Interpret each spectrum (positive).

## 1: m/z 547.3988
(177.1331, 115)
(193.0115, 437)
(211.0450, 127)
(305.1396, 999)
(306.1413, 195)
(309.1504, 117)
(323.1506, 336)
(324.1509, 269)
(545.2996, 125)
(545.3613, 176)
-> Main product ions: 323.1506 C17H23O6+, 305.1396 C17H21O5+, 193.0115 C9H5O5+. Ion formula C33H55O6+; adduct and structure open. Likely class: Benzene and substituted derivatives. tR 10.4 min.
Possible structures for C33H54O6 [M+H]+ (probability): 20% Tris(2-ethylhexyl)trimellitate, CCCCC(CC)COC(=O)c1ccc(C(=O)OCC(CC)CCCC)c(C(=O)OCC(CC)CCCC)c1 | 16% trioctyl benzene-1,2,4-tricarboxylate, CCCCCCCCOC(=O)c1ccc(C(=O)OCCCCCCCC)c(C(=O)OCCCCCCCC)c1 | 5% tris(6-methylheptyl) benzene-1,2,4-tricarboxylate, CC(C)CCCCCOC(=O)c1ccc(C(=O)OCCCCCC(C)C)c(C(=O)OCCCCCC(C)C)c1 | 4% CCCCCC(C)COC(=O)c1ccc(C(=O)OCCC(C)CCCC)c(C(=O)OCCCCC(C)CC)c1 | 3% tris(2-methylheptyl) benzene-1,2,4-tricarboxylate, CCCCCC(C)COC(=O)c1ccc(C(=O)OCC(C)CCCCC)c(C(=O)OCC(C)CCCCC)c1 | 52% other

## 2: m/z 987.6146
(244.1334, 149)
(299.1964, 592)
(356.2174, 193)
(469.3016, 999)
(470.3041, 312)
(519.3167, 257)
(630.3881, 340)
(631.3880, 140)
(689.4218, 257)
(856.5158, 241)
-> Ion C50H83N8O12+, likely [M+H]+ of C50H82N8O12; structure open. Likely class: Carboxylic acids and derivatives. tR 3.7 min.

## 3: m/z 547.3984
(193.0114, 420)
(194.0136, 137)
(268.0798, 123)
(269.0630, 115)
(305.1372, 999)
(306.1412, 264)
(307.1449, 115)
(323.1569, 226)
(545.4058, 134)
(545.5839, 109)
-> Fragment formulas: 305.1372 C17H21O5+, 193.0114 C9H5O5+. Ion formula C33H55O6+; adduct and structure open. tR 10.3 min.
Possible structures for C33H54O6 [M+H]+ (probability): 30% Tris(2-ethylhexyl)trimellitate, CCCCC(CC)COC(=O)c1ccc(C(=O)OCC(CC)CCCC)c(C(=O)OCC(CC)CCCC)c1 | 14% trioctyl benzene-1,2,4-tricarboxylate, CCCCCCCCOC(=O)c1ccc(C(=O)OCCCCCCCC)c(C(=O)OCCCCCCCC)c1 | 4% CCCCCC(C)COC(=O)c1ccc(C(=O)OCCC(C)CCCC)c(C(=O)OCCCCC(C)CC)c1 | 52% other

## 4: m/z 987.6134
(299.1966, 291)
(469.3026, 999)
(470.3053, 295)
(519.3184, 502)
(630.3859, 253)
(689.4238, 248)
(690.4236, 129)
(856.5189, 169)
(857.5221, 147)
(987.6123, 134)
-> Ion C50H83N8O12+, likely [M+H]+ of C50H82N8O12; structure open. tR 4.2 min.

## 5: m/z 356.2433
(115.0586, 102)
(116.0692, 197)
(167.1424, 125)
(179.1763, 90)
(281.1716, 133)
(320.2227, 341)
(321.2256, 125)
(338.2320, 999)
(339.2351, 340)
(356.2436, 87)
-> Fragment formulas: 338.2320 C19H32NO4+, 320.2227 C19H30NO3+, 281.1716 C16H25O4+, 116.0692 C5H10NO2+. Ion formula C19H34NO5+; adduct and structure open. tR 3.4 min.

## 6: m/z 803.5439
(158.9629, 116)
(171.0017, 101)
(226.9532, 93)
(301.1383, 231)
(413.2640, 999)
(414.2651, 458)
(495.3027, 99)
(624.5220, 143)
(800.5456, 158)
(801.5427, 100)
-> Assigned ions: 495.3027 C29H44NaO5+, 301.1383 C16H22NaO4+. Ion formula C48H76NaO8+; adduct and structure open. tR 10.2 min.

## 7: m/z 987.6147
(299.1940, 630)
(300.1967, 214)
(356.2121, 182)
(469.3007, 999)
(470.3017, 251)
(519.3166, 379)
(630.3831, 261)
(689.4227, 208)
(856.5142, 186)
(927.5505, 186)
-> Ion C50H83N8O12+, likely [M+H]+ of C50H82N8O12; structure open. Likely class: Carboxylic acids and derivatives. tR 3.5 min.

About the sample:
Source: Cyanobacteria
MS platform: maXis
Preparation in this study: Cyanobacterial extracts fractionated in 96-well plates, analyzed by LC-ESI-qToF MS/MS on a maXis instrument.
Method: LC-ESI-qToF MS/MS, maXis
Data set: Cyanobacteria
